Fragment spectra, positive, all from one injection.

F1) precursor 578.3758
    m/z 87.0443 intensiteit 18 [C4H7O2+]
    m/z 89.0599 intensiteit 100 [C4H9O2+]
    m/z 103.0392 intensiteit 5 [C4H7O3+]
    m/z 131.0705 intensiteit 7 [C6H11O3+]
    m/z 133.0862 intensiteit 72
    m/z 177.1125 intensiteit 19 [C8H17O4+]
Identity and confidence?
Ion C25H56NO13+, likely [M+NH4]+ of C25H52O13; structure open. Observed at 288 s.
Possible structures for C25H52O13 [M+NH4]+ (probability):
  COCCOCCOCCOCCOCCOCCOCCOCCOCCOCCOCCOCCO (30%)
  CC(O)COCCOCCOCCOCCOCCOCCOCCOCCOCCOCCOCCO (13%)
  OCCCOCCOCCOCCOCCOCCOCCOCCOCCOCCOCCOCCO (in silico) (4%)
  other (53%)

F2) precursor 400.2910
    m/z 75.0444 intensiteit 36 [C3H7O2+]
    m/z 89.0599 intensiteit 59 [C4H9O2+]
    m/z 103.0755 intensiteit 28 [C5H11O2+]
    m/z 115.0755 intensiteit 32 [C6H11O2+]
    m/z 117.0911 intensiteit 40 [C6H13O2+]
    m/z 133.0861 intensiteit 100
    m/z 147.1017 intensiteit 19 [C7H15O3+]
    m/z 173.1175 intensiteit 28 [C9H17O3+]
    m/z 191.1280 intensiteit 33 [C9H19O4+]
    m/z 383.2646 intensiteit 37 [C18H39O8+ (NH3 lost)]
Annotation?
Ion C18H42NO8+, likely [M+NH4]+ of C18H38O8; structure open. Observed at 315 s.

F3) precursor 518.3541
    m/z 87.0443 intensiteit 14 [C4H7O2+]
    m/z 89.0599 intensiteit 100 [C4H9O2+]
    m/z 101.0599 intensiteit 6 [C5H9O2+]
    m/z 103.0755 intensiteit 14 [C5H11O2+]
    m/z 117.0548 intensiteit 5 [C5H9O3+]
    m/z 131.0705 intensiteit 6 [C6H11O3+]
    m/z 133.0861 intensiteit 58
    m/z 147.1018 intensiteit 15 [C7H15O3+]
    m/z 177.1125 intensiteit 13 [C8H17O4+]
    m/z 191.1280 intensiteit 7 [C9H19O4+]
Identity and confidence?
Ion C23H52NO11+, likely [M+NH4]+ of C23H48O11; structure open. Observed at 311 s.

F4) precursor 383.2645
    m/z 75.0444 intensiteit 80 [C3H7O2+]
    m/z 97.0650 intensiteit 28 [C6H9O+]
    m/z 99.0806 intensiteit 30 [C6H11O+]
    m/z 113.0599 intensiteit 38 [C6H9O2+]
    m/z 115.0756 intensiteit 84 [C6H11O2+]
    m/z 117.0912 intensiteit 26 [C6H13O2+]
    m/z 133.0861 intensiteit 100
    m/z 173.1176 intensiteit 48 [C9H17O3+]
    m/z 191.1281 intensiteit 40 [C9H19O4+]
    m/z 383.2599 intensiteit 19 [precursor]
Best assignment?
Ion C18H39O8+, likely [M+H]+ of C18H38O8; structure open. Observed at 302 s.

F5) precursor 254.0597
    m/z 92.0496 intensiteit 16 [C6H6N+]
    m/z 93.0574 intensiteit 15 [C6H7N+•]
    m/z 99.0554 intensiteit 16 [C4H7N2O+]
    m/z 108.0445 intensiteit 45 [C6H6NO+]
    m/z 110.0602 intensiteit 5 [C6H8NO+]
    m/z 147.0793 intensiteit 16 [C8H9N3+•]
    m/z 156.0116 intensiteit 100 [C6H6NO2S+ (C4H6N2O lost)]
    m/z 160.0871 intensiteit 15 [C9H10N3+ (CH2O3S lost)]
    m/z 188.0820 intensiteit 16 [C10H10N3O+ (H2O2S lost)]
    m/z 254.0600 intensiteit 54 [precursor]
Annotation?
Ion C10H12N3O3S+, likely [M+H]+ of C10H11N3O3S; structure open. Likely class: Benzene and substituted derivatives. Observed at 315 s.

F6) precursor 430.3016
    m/z 87.0442 intensiteit 9 [C4H7O2+]
    m/z 89.0599 intensiteit 100 [C4H9O2+]
    m/z 103.0755 intensiteit 16 [C5H11O2+]
    m/z 117.0911 intensiteit 8 [C6H13O2+]
    m/z 133.0861 intensiteit 72
    m/z 147.1017 intensiteit 15 [C7H15O3+]
    m/z 177.1124 intensiteit 13 [C8H17O4+]
    m/z 191.1280 intensiteit 6 [C9H19O4+]
    m/z 239.1493 intensiteit 10 [C10H23O6+]
    m/z 413.2752 intensiteit 7 [C19H41O9+ (NH3 lost)]
What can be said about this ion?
Ion C19H44NO9+, likely [M+NH4]+ of C19H40O9; structure open. Observed at 296 s.

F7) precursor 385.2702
    m/z 146.0963 intensiteit 6 [C10H12N+]
    m/z 161.1075 intensiteit 27 [C10H13N2+]
    m/z 174.1152 intensiteit 6 [C11H14N2+•]
    m/z 175.1231 intensiteit 7 [C11H15N2+]
    m/z 176.1309 intensiteit 4 [C11H16N2+•]
    m/z 188.1309 intensiteit 4 [C12H16N2+•]
    m/z 235.1433 intensiteit 8
    m/z 250.1679 intensiteit 15 [C14H22N2O2+•]
    m/z 309.2174 intensiteit 6 [C17H29N2O3+ (C3H8O2 lost)]
    m/z 385.2703 intensiteit 100 [precursor]
What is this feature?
Tentative composition C20H37N2O5+. Observed at 306 s.

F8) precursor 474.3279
    m/z 87.0443 intensiteit 12 [C4H7O2+]
    m/z 89.0599 intensiteit 100 [C4H9O2+]
    m/z 103.0755 intensiteit 4 [C5H11O2+]
    m/z 131.0705 intensiteit 5 [C6H11O3+]
    m/z 133.0861 intensiteit 58
    m/z 177.1124 intensiteit 23 [C8H17O4+]
    m/z 283.1755 intensiteit 5 [C12H27O7+]
Annotation?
Ion C21H48NO10+, likely [M+NH4]+ of C21H44O10; structure open. Observed at 309 s.
Possible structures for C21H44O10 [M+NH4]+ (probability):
  CCOCCOCCOCCOCCOCCOCCOCCOCCOCCOC (12%)
  other (88%)

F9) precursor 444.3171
    m/z 87.0442 intensiteit 12 [C4H7O2+]
    m/z 89.0598 intensiteit 100 [C4H9O2+]
    m/z 101.0599 intensiteit 17 [C5H9O2+]
    m/z 103.0391 intensiteit 16 [C4H7O3+]
    m/z 103.0755 intensiteit 62 [C5H11O2+]
    m/z 117.0548 intensiteit 16 [C5H9O3+]
    m/z 133.0861 intensiteit 40
    m/z 147.1017 intensiteit 50 [C7H15O3+]
    m/z 191.1282 intensiteit 12 [C9H19O4+]
    m/z 444.3162 intensiteit 28 [precursor]
What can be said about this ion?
Ion C20H46NO9+, likely [M+NH4]+ of C20H42O9; structure open. Observed at 321 s.

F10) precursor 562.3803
    m/z 87.0443 intensiteit 14 [C4H7O2+]
    m/z 89.0599 intensiteit 100 [C4H9O2+]
    m/z 101.0599 intensiteit 5 [C5H9O2+]
    m/z 103.0755 intensiteit 10 [C5H11O2+]
    m/z 117.0912 intensiteit 6 [C6H13O2+]
    m/z 131.0705 intensiteit 5 [C6H11O3+]
    m/z 133.0862 intensiteit 65
    m/z 147.1018 intensiteit 10 [C7H15O3+]
    m/z 177.1124 intensiteit 17 [C8H17O4+]
    m/z 191.1281 intensiteit 5 [C9H19O4+]
Best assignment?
Ion C25H56NO12+, likely [M+NH4]+ of C25H52O12; structure open. Observed at 323 s.
Possible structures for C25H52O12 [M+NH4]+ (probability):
  CC(C)OCCOCCOCCOCCOCCOCCOCCOCCOCCOCCOCCO (6%)
  CCOCCOCCOCCOCCOCCOCCOCCOCCOCCOCCOCCOC (5%)
  CC(COCCOCCOCCOCCOCCO)OCC(C)OCC(C)OCCOCCOCCO (in silico) (4%)
  other (85%)

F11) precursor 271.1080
    m/z 180.0807 intensiteit 100 [C13H10N+ (C2H5NO3 lost)]
    m/z 182.0963 intensiteit 20 [C13H12N+ (C2H3NO3 lost)]
    m/z 208.0758 intensiteit 7 [C14H10NO+ (CH5NO2 lost)]
    m/z 210.0913 intensiteit 66 [C14H12NO+ (CH3NO2 lost)]
    m/z 253.0971 intensiteit 9 [C15H13N2O2+ (H2O lost)]
    m/z 254.0811 intensiteit 56 [C15H12NO3+ (NH3 lost)]
Identity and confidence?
10,11-Dihydro-10,11-dihydroxycarbamazepine, C15H14N2O3, [M+H]+, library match (level 2). SMILES NC(=O)N1c2ccccc2C(O)C(O)c2ccccc21. Observed at 291 s.

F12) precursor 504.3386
    m/z 87.0443 intensiteit 20 [C4H7O2+]
    m/z 89.0599 intensiteit 100 [C4H9O2+]
    m/z 117.0546 intensiteit 7 [C5H9O3+]
    m/z 131.0705 intensiteit 7 [C6H11O3+]
    m/z 133.0861 intensiteit 67
    m/z 153.0548 intensiteit 8 [C8H9O3+]
    m/z 177.1124 intensiteit 19 [C8H17O4+]
    m/z 182.0816 intensiteit 17 [C9H12NO3+]
    m/z 182.1907 intensiteit 31 [C12H24N+]
    m/z 362.1242 intensiteit 8
Annotation?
Composition C22H50NO11+; not identified further. Likely class: Organooxygen compounds. Observed at 295 s.

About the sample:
Source given for the study: environmental samples
Acquired on: Q Exactive
Material: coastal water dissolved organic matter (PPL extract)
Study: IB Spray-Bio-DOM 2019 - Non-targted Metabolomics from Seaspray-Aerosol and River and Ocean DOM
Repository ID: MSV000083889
